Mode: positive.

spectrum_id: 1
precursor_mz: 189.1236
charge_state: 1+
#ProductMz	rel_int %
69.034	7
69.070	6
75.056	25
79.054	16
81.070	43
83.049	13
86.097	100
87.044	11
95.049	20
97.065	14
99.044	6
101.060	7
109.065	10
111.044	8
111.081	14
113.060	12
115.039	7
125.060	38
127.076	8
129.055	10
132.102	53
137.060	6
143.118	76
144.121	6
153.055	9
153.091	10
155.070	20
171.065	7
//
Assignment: C8H17N2O3+; most likely C8H16N2O3 as [M+H]+. No structure assigned. It comes off at 34 s.
Annotated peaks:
69.034: C4H5O+
69.070: C5H9+
75.056: C2H7N2O+
79.054: C6H7+
81.070: C6H9+
83.049: C5H7O+
86.097: C5H12N+
87.044: C4H7O2+
95.049: C6H7O+ (C2H10N2O2 lost)
97.065: C6H9O+ (C2H8N2O2 lost)
99.044: C5H7O2+ (C3H10N2O lost)
101.060: C5H9O2+ (C3H8N2O lost)
109.065: C7H9O+ (CH8N2O2 lost)
111.044: C6H7O2+ (C2H10N2O lost)
111.081: C7H11O+ (CH6N2O2 lost)
113.060: C6H9O2+ (C2H8N2O lost)
115.039: C5H7O3+ (C3H10N2 lost)
125.060: C7H9O2+ (CH8N2O lost)
127.076: C7H11O2+ (CH6N2O lost)
129.055: C6H9O3+ (C2H8N2 lost)
132.102: C6H14NO2+ (C2H3NO lost)
143.118: C7H15N2O+ (CH2O2 lost)
Candidates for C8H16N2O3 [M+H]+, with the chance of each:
Gly-Ile, CCC(C)C(NC(=O)CN)C(=O)O (44%)
Gly-Leu, CC(C)CC(NC(=O)CN)C(=O)O (11%)
other (45%)

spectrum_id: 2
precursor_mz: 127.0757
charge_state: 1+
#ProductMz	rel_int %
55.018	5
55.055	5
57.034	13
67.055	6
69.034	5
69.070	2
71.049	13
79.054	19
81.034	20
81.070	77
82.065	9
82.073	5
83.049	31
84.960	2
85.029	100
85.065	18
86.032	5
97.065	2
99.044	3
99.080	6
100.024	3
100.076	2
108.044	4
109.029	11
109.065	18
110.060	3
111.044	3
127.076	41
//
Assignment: The ion is C7H11O2+. It comes off at 34 s.
Annotated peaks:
55.018: C3H3O+ (C4H8O lost)
55.055: C4H7+ (C3H4O2 lost)
57.034: C3H5O+ (C4H6O lost)
67.055: C5H7+ (C2H4O2 lost)
69.034: C4H5O+ (C3H6O lost)
71.049: C4H7O+ (C3H4O lost)
79.054: C6H7+ (CH4O2 lost)
81.034: C5H5O+ (C2H6O lost)
81.070: C6H9+ (CH2O2 lost)
83.049: C5H7O+ (C2H4O lost)
85.029: C4H5O2+ (C3H6 lost)
85.065: C5H9O+ (C2H2O lost)
99.080: C6H11O+ (CO lost)
109.065: C7H9O+ (H2O lost)
127.076: C7H11O2+ precursor

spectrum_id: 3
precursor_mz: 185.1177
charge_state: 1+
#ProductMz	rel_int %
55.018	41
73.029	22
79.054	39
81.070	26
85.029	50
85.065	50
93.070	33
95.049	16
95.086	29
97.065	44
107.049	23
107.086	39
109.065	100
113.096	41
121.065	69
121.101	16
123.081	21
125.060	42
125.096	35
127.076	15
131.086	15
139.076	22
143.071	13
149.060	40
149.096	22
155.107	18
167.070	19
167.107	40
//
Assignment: The ion is C10H17O3+. It comes off at 41 s.
Annotated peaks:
55.018: C3H3O+
73.029: C3H5O2+
79.054: C6H7+
81.070: C6H9+
85.029: C4H5O2+
85.065: C5H9O+
93.070: C7H9+ (C3H8O3 lost)
95.049: C6H7O+ (C4H10O2 lost)
95.086: C7H11+ (C3H6O3 lost)
97.065: C6H9O+ (C4H8O2 lost)
107.049: C7H7O+ (C3H10O2 lost)
107.086: C8H11+ (C2H6O3 lost)
109.065: C7H9O+ (C3H8O2 lost)
113.096: C7H13O+ (C3H4O2 lost)
121.065: C8H9O+ (C2H8O2 lost)
121.101: C9H13+ (CH2O2 + H2O lost)
125.060: C7H9O2+ (C3H8O lost)
125.096: C8H13O+ (C2H4O2 lost)
127.076: C7H11O2+ (C3H6O lost)
131.086: C10H11+ (3 H2O lost)
139.076: C8H11O2+ (C2H6O lost)
143.071: C7H11O3+ (C3H6 lost)
149.096: C10H13O+ (2 H2O lost)
155.107: C9H15O2+ (CH2O lost)
167.107: C10H15O2+ (H2O lost)

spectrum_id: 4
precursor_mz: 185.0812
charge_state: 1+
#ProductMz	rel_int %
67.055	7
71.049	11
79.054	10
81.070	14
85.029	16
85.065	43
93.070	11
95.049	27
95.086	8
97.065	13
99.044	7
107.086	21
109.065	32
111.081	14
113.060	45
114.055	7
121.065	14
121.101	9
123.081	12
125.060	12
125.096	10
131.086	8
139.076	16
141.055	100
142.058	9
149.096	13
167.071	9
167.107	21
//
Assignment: The ion is C9H13O4+. It comes off at 32 s.
Annotated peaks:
67.055: C5H7+
71.049: C4H7O+
79.054: C6H7+
81.070: C6H9+
85.029: C4H5O2+
85.065: C5H9O+
93.070: C7H9+ (C2H4O4 lost)
95.049: C6H7O+ (C3H6O3 lost)
95.086: C7H11+ (C2H2O4 lost)
97.065: C6H9O+ (C3H4O3 lost)
99.044: C5H7O2+ (C4H6O2 lost)
107.086: C8H11+ (CH2O4 lost)
109.065: C7H9O+ (C2H4O3 lost)
111.081: C7H11O+ (C2H2O3 lost)
113.060: C6H9O2+ (C3H4O2 lost)
121.065: C8H9O+ (CH2O2 + H2O lost)
125.060: C7H9O2+ (C2H4O2 lost)
139.076: C8H11O2+ (CH2O2 lost)
141.055: C7H9O3+ (C2H4O lost)
167.071: C9H11O3+ (H2O lost)

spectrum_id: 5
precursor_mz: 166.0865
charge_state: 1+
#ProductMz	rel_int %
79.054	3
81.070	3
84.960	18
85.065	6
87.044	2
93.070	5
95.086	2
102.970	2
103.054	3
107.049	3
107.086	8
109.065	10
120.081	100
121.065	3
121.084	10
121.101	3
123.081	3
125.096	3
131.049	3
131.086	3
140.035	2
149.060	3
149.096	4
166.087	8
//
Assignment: The ion is C9H12NO2+. It comes off at 36 s.
Annotated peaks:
85.065: C5H9O+ (C4H3NO lost)
93.070: C7H9+ (C2H3NO2 lost)
107.086: C8H11+ (CHNO2 lost)
109.065: C7H9O+ (C2H3NO lost)
120.081: C8H10N+ (CH2O2 lost)
166.087: C9H12NO2+ precursor

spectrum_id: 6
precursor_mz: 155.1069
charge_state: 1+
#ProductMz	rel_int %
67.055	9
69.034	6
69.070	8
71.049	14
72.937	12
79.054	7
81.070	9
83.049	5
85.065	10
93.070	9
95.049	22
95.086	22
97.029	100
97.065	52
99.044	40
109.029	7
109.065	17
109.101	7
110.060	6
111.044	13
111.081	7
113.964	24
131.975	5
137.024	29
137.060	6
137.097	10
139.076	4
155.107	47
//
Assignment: The ion is C9H15O2+. It comes off at 36 s.
Annotated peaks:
67.055: C5H7+ (C4H8O2 lost)
69.034: C4H5O+ (C5H10O lost)
69.070: C5H9+ (C4H6O2 lost)
71.049: C4H7O+ (C5H8O lost)
79.054: C6H7+ (C3H8O2 lost)
81.070: C6H9+ (C3H6O2 lost)
83.049: C5H7O+ (C4H8O lost)
85.065: C5H9O+ (C4H6O lost)
93.070: C7H9+ (C2H6O2 lost)
95.049: C6H7O+ (C3H8O lost)
95.086: C7H11+ (C2H4O2 lost)
97.029: C5H5O2+ (C4H10 lost)
97.065: C6H9O+ (C3H6O lost)
99.044: C5H7O2+ (C4H8 lost)
109.065: C7H9O+ (C2H6O lost)
109.101: C8H13+ (CH2O2 lost)
111.044: C6H7O2+ (C3H8 lost)
111.081: C7H11O+ (C2H4O lost)
137.097: C9H13O+ (H2O lost)
139.076: C8H11O2+ (CH4 lost)
155.107: C9H15O2+ precursor

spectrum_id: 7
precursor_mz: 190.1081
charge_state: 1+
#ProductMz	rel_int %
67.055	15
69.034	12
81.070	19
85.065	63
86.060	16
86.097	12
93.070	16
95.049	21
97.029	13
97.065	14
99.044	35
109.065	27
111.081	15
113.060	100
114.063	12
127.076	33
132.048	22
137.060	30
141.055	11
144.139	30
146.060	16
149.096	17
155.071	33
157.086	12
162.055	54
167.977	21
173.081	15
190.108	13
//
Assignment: C8H16NO4+; most likely C8H12O4 as [M+NH4]+. No structure assigned. It comes off at 49 s.
Annotated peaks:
67.055: C5H7+
69.034: C4H5O+
81.070: C6H9+
85.065: C5H9O+
93.070: C7H9+ (CH7NO4 lost)
95.049: C6H7O+ (C2H9NO3 lost)
97.029: C5H5O2+ (C3H11NO2 lost)
97.065: C6H9O+ (C2H7NO3 lost)
99.044: C5H7O2+ (C3H9NO2 lost)
109.065: C7H9O+ (CH7NO3 lost)
111.081: C7H11O+ (CH5NO3 lost)
113.060: C6H9O2+ (C2H7NO2 lost)
127.076: C7H11O2+ (CH5NO2 lost)
137.060: C8H9O2+ (2 H2O + NH3 lost)
141.055: C7H9O3+ (CH7NO lost)
155.071: C8H11O3+ (H2O + NH3 lost)
173.081: C8H13O4+ (NH3 lost)
190.108: C8H16NO4+ precursor

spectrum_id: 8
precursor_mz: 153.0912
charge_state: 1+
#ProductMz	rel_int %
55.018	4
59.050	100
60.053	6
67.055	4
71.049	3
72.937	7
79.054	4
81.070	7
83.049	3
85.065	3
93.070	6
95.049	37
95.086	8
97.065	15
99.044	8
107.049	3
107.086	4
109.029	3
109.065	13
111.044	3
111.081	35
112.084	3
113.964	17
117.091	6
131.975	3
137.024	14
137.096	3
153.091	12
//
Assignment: The ion is C9H13O2+. It comes off at 37 s.
Annotated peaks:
59.050: C3H7O+ (C6H6O lost)
79.054: C6H7+ (C3H6O2 lost)
81.070: C6H9+ (C3H4O2 lost)
93.070: C7H9+ (C2H4O2 lost)
95.049: C6H7O+ (C3H6O lost)
95.086: C7H11+ (C2H2O2 lost)
97.065: C6H9O+ (C3H4O lost)
99.044: C5H7O2+ (C4H6 lost)
107.086: C8H11+ (CH2O2 lost)
109.065: C7H9O+ (C2H4O lost)
111.081: C7H11O+ (C2H2O lost)
153.091: C9H13O2+ precursor

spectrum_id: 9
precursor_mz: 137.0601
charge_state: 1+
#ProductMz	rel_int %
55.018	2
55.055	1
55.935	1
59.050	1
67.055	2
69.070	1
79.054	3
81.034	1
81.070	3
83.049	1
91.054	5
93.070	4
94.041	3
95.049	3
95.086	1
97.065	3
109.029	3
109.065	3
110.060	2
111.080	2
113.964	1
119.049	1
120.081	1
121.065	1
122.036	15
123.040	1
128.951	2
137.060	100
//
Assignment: The ion is C8H9O2+. It comes off at 32 s.
Annotated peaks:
55.018: C3H3O+ (C5H6O lost)
55.055: C4H7+ (C4H2O2 lost)
67.055: C5H7+ (C3H2O2 lost)
79.054: C6H7+ (C2H2O2 lost)
81.034: C5H5O+ (C3H4O lost)
81.070: C6H9+ (C2O2 lost)
83.049: C5H7O+ (C3H2O lost)
91.054: C7H7+ (CH2O2 lost)
93.070: C7H9+ (CO2 lost)
94.041: C6H6O+•
95.049: C6H7O+ (C2H2O lost)
109.029: C6H5O2+ (C2H4 lost)
109.065: C7H9O+ (CO lost)
119.049: C8H7O+ (H2O lost)
122.036: C7H6O2+•
137.060: C8H9O2+ precursor

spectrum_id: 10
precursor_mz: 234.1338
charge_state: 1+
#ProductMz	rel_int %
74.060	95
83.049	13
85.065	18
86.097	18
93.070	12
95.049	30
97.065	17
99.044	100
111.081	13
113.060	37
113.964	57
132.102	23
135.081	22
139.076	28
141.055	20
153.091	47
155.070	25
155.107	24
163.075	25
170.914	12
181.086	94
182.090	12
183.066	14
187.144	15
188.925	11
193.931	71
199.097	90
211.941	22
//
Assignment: The ion is C10H20NO5+. It comes off at 37 s.
Annotated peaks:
83.049: C5H7O+
85.065: C5H9O+
93.070: C7H9+
95.049: C6H7O+
97.065: C6H9O+
99.044: C5H7O2+
111.081: C7H11O+
113.060: C6H9O2+
135.081: C9H11O+ (CH9NO4 lost)
139.076: C8H11O2+ (C2H9NO3 lost)
141.055: C7H9O3+ (C3H11NO2 lost)
153.091: C9H13O2+ (CH7NO3 lost)
155.070: C8H11O3+ (C2H9NO2 lost)
155.107: C9H15O2+ (CH5NO3 lost)
163.075: C10H11O2+ (H9NO3 lost)
181.086: C10H13O3+ (2 H2O + NH3 lost)
199.097: C10H15O4+ (H2O + NH3 lost)

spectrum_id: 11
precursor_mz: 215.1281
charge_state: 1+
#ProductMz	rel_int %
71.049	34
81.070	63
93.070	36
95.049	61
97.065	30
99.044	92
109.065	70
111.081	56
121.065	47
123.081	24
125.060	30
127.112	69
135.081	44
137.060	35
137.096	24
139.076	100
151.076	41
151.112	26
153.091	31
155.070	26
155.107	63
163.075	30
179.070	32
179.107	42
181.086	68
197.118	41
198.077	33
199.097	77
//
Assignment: Precursor ion composition C11H19O4+; no structure assigned. It comes off at 48 s.
Annotated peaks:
71.049: C4H7O+
81.070: C6H9+
93.070: C7H9+
95.049: C6H7O+
97.065: C6H9O+
99.044: C5H7O2+
109.065: C7H9O+
111.081: C7H11O+
121.065: C8H9O+ (C3H10O3 lost)
125.060: C7H9O2+ (C4H10O2 lost)
127.112: C8H15O+ (C3H4O3 lost)
135.081: C9H11O+ (C2H8O3 lost)
137.060: C8H9O2+ (C3H10O2 lost)
137.096: C9H13O+ (C2H6O3 lost)
139.076: C8H11O2+ (C3H8O2 lost)
151.076: C9H11O2+ (C2H8O2 lost)
151.112: C10H15O+ (CH2O2 + H2O lost)
153.091: C9H13O2+ (C2H6O2 lost)
155.070: C8H11O3+ (C3H8O lost)
155.107: C9H15O2+ (C2H4O2 lost)
163.075: C10H11O2+ (CH8O2 lost)
179.107: C11H15O2+ (2 H2O lost)
181.086: C10H13O3+ (CH6O lost)
197.118: C11H17O3+ (H2O lost)
199.097: C10H15O4+ (CH4 lost)

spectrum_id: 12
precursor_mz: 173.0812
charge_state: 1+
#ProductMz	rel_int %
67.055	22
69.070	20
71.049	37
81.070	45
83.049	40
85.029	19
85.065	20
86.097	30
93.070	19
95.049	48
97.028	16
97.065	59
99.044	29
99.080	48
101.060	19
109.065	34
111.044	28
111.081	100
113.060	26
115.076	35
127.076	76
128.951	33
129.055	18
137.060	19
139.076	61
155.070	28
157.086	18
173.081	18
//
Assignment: Level 4: C8H13O4+. It comes off at 26 s.
Annotated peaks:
67.055: C5H7+
69.070: C5H9+
71.049: C4H7O+
81.070: C6H9+ (C2H4O4 lost)
83.049: C5H7O+ (C3H6O3 lost)
85.029: C4H5O2+ (C4H8O2 lost)
85.065: C5H9O+ (C3H4O3 lost)
93.070: C7H9+ (CH4O4 lost)
95.049: C6H7O+ (C2H6O3 lost)
97.028: C5H5O2+ (C3H8O2 lost)
97.065: C6H9O+ (C2H4O3 lost)
99.044: C5H7O2+ (C3H6O2 lost)
99.080: C6H11O+ (C2H2O3 lost)
101.060: C5H9O2+ (C3H4O2 lost)
109.065: C7H9O+ (CH2O2 + H2O lost)
111.044: C6H7O2+ (C2H6O2 lost)
111.081: C7H11O+ (CH2O3 lost)
113.060: C6H9O2+ (C2H4O2 lost)
115.076: C6H11O2+ (C2H2O2 lost)
127.076: C7H11O2+ (CH2O2 lost)
129.055: C6H9O3+ (C2H4O lost)
137.060: C8H9O2+ (2 H2O lost)
155.070: C8H11O3+ (H2O lost)
173.081: C8H13O4+ precursor

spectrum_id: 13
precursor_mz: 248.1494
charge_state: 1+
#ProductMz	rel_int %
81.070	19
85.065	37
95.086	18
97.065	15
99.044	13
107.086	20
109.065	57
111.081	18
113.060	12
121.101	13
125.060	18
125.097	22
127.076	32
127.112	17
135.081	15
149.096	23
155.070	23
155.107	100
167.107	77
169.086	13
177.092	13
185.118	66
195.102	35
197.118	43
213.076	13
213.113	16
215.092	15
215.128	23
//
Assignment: C11H22NO5+; most likely C11H18O5 as [M+NH4]+. No structure assigned. It comes off at 46 s.
Annotated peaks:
81.070: C6H9+
85.065: C5H9O+
95.086: C7H11+
97.065: C6H9O+
99.044: C5H7O2+
107.086: C8H11+
109.065: C7H9O+
111.081: C7H11O+
113.060: C6H9O2+
121.101: C9H13+
125.060: C7H9O2+
125.097: C8H13O+
127.076: C7H11O2+
127.112: C8H15O+
135.081: C9H11O+
149.096: C10H13O+ (CH9NO4 lost)
155.070: C8H11O3+ (C3H11NO2 lost)
155.107: C9H15O2+ (C2H7NO3 lost)
167.107: C10H15O2+ (CH7NO3 lost)
169.086: C9H13O3+ (C2H9NO2 lost)
177.092: C11H13O2+ (H9NO3 lost)
185.118: C10H17O3+ (CH5NO2 lost)
195.102: C11H15O3+ (2 H2O + NH3 lost)
213.113: C11H17O4+ (H2O + NH3 lost)

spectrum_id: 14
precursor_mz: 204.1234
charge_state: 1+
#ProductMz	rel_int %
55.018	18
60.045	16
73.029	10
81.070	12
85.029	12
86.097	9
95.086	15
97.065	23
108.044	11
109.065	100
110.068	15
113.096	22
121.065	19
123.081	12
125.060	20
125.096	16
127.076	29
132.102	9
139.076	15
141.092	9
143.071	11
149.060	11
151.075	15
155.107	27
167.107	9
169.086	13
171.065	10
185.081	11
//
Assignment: The ion is C9H18NO4+. It comes off at 42 s.
Annotated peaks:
55.018: C3H3O+
60.045: C2H6NO+
73.029: C3H5O2+
81.070: C6H9+
85.029: C4H5O2+
86.097: C5H12N+
95.086: C7H11+
97.065: C6H9O+
108.044: C6H6NO+ (C3H12O3 lost)
109.065: C7H9O+ (C2H9NO3 lost)
113.096: C7H13O+ (C2H5NO3 lost)
121.065: C8H9O+ (CH9NO3 lost)
125.060: C7H9O2+ (C2H9NO2 lost)
125.096: C8H13O+ (CH5NO3 lost)
127.076: C7H11O2+ (C2H7NO2 lost)
132.102: C6H14NO2+ (C3H4O2 lost)
139.076: C8H11O2+ (CH7NO2 lost)
141.092: C8H13O2+ (CH5NO2 lost)
143.071: C7H11O3+ (C2H7NO lost)
151.075: C9H11O2+ (2 H2O + NH3 lost)
169.086: C9H13O3+ (H2O + NH3 lost)

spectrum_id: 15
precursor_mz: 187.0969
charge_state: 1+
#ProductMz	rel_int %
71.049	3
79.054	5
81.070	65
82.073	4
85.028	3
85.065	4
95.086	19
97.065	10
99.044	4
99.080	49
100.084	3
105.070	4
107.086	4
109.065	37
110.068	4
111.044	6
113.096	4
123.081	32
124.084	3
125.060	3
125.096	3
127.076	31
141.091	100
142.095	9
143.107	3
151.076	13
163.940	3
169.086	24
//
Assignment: The ion is C9H15O4+. It comes off at 51 s.
Annotated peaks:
79.054: C6H7+
81.070: C6H9+
95.086: C7H11+ (C2H4O4 lost)
97.065: C6H9O+ (C3H6O3 lost)
99.080: C6H11O+ (C3H4O3 lost)
105.070: C8H9+ (CH6O4 lost)
109.065: C7H9O+ (C2H6O3 lost)
111.044: C6H7O2+ (C3H8O2 lost)
113.096: C7H13O+ (C2H2O3 lost)
127.076: C7H11O2+ (C2H4O2 lost)
141.091: C8H13O2+ (CH2O2 lost)
151.076: C9H11O2+ (2 H2O lost)
169.086: C9H13O3+ (H2O lost)

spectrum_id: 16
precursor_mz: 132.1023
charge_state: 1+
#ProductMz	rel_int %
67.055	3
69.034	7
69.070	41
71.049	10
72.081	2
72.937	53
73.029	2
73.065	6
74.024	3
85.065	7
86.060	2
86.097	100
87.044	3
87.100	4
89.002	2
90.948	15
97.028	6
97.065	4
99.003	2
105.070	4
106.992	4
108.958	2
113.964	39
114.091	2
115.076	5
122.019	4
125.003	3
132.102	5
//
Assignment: C6H14NO2+; most likely C6H13NO2 as [M+H]+. No structure assigned. Likely class: Carboxylic acids and derivatives. It comes off at 48 s.
Annotated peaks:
69.034: C4H5O+ (C2H9NO lost)
69.070: C5H9+ (CH5NO2 lost)
71.049: C4H7O+ (C2H7NO lost)
73.065: C4H9O+ (C2H5NO lost)
85.065: C5H9O+ (CH5NO lost)
86.097: C5H12N+ (CH2O2 lost)
97.065: C6H9O+ (H2O + NH3 lost)
115.076: C6H11O2+ (NH3 lost)
132.102: C6H14NO2+ precursor
Candidates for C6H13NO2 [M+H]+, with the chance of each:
Leucine, CC(C)CC(N)C(=O)O (22%)
Isoleucine, CCC(C)C(N)C(=O)O (12%)
Norleucine, CCCCC(N)C(=O)O (5%)
other (61%)

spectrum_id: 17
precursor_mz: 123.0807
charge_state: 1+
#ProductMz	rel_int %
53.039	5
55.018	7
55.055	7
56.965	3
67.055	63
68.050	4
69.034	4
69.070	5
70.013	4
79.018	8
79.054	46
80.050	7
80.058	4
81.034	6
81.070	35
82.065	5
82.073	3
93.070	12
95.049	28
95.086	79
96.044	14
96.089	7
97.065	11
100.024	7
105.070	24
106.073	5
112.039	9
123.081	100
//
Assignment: The ion is C8H11O+. May be an in-source fragment. It comes off at 40 s.
Annotated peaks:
53.039: C4H5+ (C4H6O lost)
55.018: C3H3O+ (C5H8 lost)
55.055: C4H7+ (C4H4O lost)
67.055: C5H7+ (C3H4O lost)
69.034: C4H5O+ (C4H6 lost)
69.070: C5H9+ (C3H2O lost)
79.018: C5H3O+ (C3H8 lost)
79.054: C6H7+ (C2H4O lost)
81.034: C5H5O+ (C3H6 lost)
81.070: C6H9+ (C2H2O lost)
93.070: C7H9+ (CH2O lost)
95.049: C6H7O+ (C2H4 lost)
95.086: C7H11+ (CO lost)
97.065: C6H9O+ (C2H2 lost)
105.070: C8H9+ (H2O lost)

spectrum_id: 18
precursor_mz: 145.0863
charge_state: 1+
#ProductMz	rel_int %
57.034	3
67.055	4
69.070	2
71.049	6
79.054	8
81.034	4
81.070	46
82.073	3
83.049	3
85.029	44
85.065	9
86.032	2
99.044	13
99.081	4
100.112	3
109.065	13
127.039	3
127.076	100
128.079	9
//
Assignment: C7H13O3+; most likely C7H12O3 as [M+H]+. No structure assigned. It comes off at 36 s.
Annotated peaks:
71.049: C4H7O+ (C3H6O2 lost)
79.054: C6H7+ (CH6O3 lost)
81.034: C5H5O+ (C2H8O2 lost)
81.070: C6H9+ (CH2O2 + H2O lost)
85.029: C4H5O2+ (C3H8O lost)
85.065: C5H9O+ (C2H4O2 lost)
99.044: C5H7O2+ (C2H6O lost)
99.081: C6H11O+ (CH2O2 lost)
109.065: C7H9O+ (2 H2O lost)
127.076: C7H11O2+ (H2O lost)
Candidates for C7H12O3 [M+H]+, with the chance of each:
3-(oxolan-2-yl)propanoic acid, O=C(O)CCC1CCCO1 (6%)
5-(2-hydroxypropyl)oxolan-2-one, CC(O)CC1CCC(=O)O1 (4%)
other (90%)

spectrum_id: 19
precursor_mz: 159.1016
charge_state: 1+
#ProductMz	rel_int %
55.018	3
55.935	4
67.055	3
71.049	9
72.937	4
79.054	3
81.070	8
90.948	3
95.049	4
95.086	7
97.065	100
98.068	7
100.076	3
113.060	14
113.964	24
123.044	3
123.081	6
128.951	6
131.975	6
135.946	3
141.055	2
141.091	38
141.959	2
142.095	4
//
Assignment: The ion is C8H15O3+. It comes off at 38 s.
Annotated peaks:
71.049: C4H7O+ (C4H8O2 lost)
81.070: C6H9+ (C2H6O3 lost)
95.086: C7H11+ (CH2O2 + H2O lost)
97.065: C6H9O+ (C2H6O2 lost)
113.060: C6H9O2+ (C2H6O lost)
141.091: C8H13O2+ (H2O lost)

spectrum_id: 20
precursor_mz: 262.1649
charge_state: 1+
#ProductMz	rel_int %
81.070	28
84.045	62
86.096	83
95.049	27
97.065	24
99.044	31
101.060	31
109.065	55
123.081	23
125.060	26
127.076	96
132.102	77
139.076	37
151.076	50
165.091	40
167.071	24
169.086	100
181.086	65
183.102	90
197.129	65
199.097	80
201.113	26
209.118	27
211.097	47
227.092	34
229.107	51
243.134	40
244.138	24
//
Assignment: The ion is C12H24NO5+. It comes off at 44 s.
Annotated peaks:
81.070: C6H9+
95.049: C6H7O+
97.065: C6H9O+
99.044: C5H7O2+
101.060: C5H9O2+
109.065: C7H9O+
125.060: C7H9O2+
127.076: C7H11O2+
139.076: C8H11O2+
151.076: C9H11O2+
165.091: C10H13O2+ (C2H11NO3 lost)
167.071: C9H11O3+ (C3H13NO2 lost)
169.086: C9H13O3+ (C3H11NO2 lost)
181.086: C10H13O3+ (C2H11NO2 lost)
183.102: C10H15O3+ (C2H9NO2 lost)
199.097: C10H15O4+ (C2H9NO lost)
201.113: C10H17O4+ (C2H7NO lost)
209.118: C12H17O3+ (2 H2O + NH3 lost)

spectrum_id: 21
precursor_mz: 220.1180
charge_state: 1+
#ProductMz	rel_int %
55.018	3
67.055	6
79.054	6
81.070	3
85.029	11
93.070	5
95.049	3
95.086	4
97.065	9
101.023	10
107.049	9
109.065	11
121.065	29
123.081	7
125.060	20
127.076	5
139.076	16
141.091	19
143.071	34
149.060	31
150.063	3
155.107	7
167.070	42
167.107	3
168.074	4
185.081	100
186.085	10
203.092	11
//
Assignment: The ion is C9H18NO5+. It comes off at 42 s.
Annotated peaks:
67.055: C5H7+
79.054: C6H7+
85.029: C4H5O2+
93.070: C7H9+
95.086: C7H11+
97.065: C6H9O+
101.023: C4H5O3+
107.049: C7H7O+
109.065: C7H9O+
121.065: C8H9O+ (CH9NO4 lost)
125.060: C7H9O2+ (C2H9NO3 lost)
127.076: C7H11O2+ (C2H7NO3 lost)
139.076: C8H11O2+ (CH7NO3 lost)
141.091: C8H13O2+ (CH5NO3 lost)
143.071: C7H11O3+ (C2H7NO2 lost)
149.060: C9H9O2+ (H9NO3 lost)
167.070: C9H11O3+ (2 H2O + NH3 lost)
185.081: C9H13O4+ (H2O + NH3 lost)
203.092: C9H15O5+ (NH3 lost)

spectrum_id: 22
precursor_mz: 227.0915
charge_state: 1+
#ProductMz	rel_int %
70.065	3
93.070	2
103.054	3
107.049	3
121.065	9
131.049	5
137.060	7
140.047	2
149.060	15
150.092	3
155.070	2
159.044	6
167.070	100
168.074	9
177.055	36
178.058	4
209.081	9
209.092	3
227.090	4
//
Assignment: The ion is C11H15O5+. It comes off at 25 s.
Annotated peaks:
121.065: C8H9O+
131.049: C9H7O+ (C2H8O4 lost)
137.060: C8H9O2+ (C3H6O3 lost)
149.060: C9H9O2+ (C2H6O3 lost)
159.044: C10H7O2+ (CH8O3 lost)
167.070: C9H11O3+ (C2H4O2 lost)
177.055: C10H9O3+ (CH6O2 lost)
209.081: C11H13O4+ (H2O lost)
227.090: C11H15O5+ precursor

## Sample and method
Species: Homo sapiens
Instrument: Q Exactive
Study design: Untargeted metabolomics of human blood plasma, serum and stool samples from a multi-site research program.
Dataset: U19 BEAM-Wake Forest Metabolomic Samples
